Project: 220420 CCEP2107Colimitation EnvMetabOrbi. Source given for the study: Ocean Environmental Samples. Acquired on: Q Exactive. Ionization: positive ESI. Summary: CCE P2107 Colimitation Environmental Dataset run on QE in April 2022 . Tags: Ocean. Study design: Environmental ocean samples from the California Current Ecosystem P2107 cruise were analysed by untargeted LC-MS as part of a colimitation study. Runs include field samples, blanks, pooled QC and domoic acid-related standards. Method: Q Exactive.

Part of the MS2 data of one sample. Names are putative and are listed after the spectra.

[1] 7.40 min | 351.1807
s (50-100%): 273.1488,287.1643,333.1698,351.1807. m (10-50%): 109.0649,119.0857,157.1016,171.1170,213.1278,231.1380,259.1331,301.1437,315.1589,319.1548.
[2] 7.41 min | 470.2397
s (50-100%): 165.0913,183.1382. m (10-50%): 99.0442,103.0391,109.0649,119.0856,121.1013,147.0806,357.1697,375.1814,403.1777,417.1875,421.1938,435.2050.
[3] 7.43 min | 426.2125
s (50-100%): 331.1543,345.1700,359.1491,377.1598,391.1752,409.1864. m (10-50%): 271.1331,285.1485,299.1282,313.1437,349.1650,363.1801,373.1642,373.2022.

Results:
1 (351.1807): Composition C19H27O6+; not identified further.
Assigned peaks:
109.0649 = C7H9O+
119.0857 = C9H11+
157.1016 = C12H13+
171.1170 = C13H15+
213.1278 = C15H17O+
231.1380 = C15H19O2+
259.1331 = C16H19O3+ (loss of C3H8O3)
273.1488 = C17H21O3+ (loss of C2H6O3)
287.1643 = C18H23O3+ (loss of CH2O2 + H2O)
301.1437 = C18H21O4+ (loss of CH6O2)
315.1589 = C19H23O4+ (loss of 2 H2O)
319.1548 = C18H23O5+ (loss of CH4O)
333.1698 = C19H25O5+ (loss of H2O)
351.1807 = C19H27O6+ precursor
2 (470.2397): C23H36NO9+; most likely C23H32O9 as [M+NH4]+. No structure assigned.
Assigned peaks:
99.0442 = C5H7O2+
103.0391 = C4H7O3+
109.0649 = C7H9O+
119.0856 = C9H11+
121.1013 = C9H13+
147.0806 = C10H11O+
165.0913 = C10H13O2+
183.1382 = C11H19O2+
357.1697 = C21H25O5+
375.1814 = C21H27O6+ (loss of C2H9NO3)
3 (426.2125): C21H32NO8+; most likely C21H28O8 as [M+NH4]+. No structure assigned.
Assigned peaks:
285.1485 = C18H21O3+
299.1282 = C18H19O4+
313.1437 = C19H21O4+
331.1543 = C19H23O5+ (loss of C2H9NO3)
345.1700 = C20H25O5+ (loss of CH7NO3)
349.1650 = C19H25O6+ (loss of C2H7NO2)
359.1491 = C20H23O6+ (loss of CH9NO2)
363.1801 = C20H27O6+ (loss of CH5NO2)
373.1642 = C21H25O6+ (loss of 2 H2O + NH3)
377.1598 = C20H25O7+ (loss of CH7NO)
391.1752 = C21H27O7+ (loss of H2O + NH3)
409.1864 = C21H29O8+ (loss of NH3)
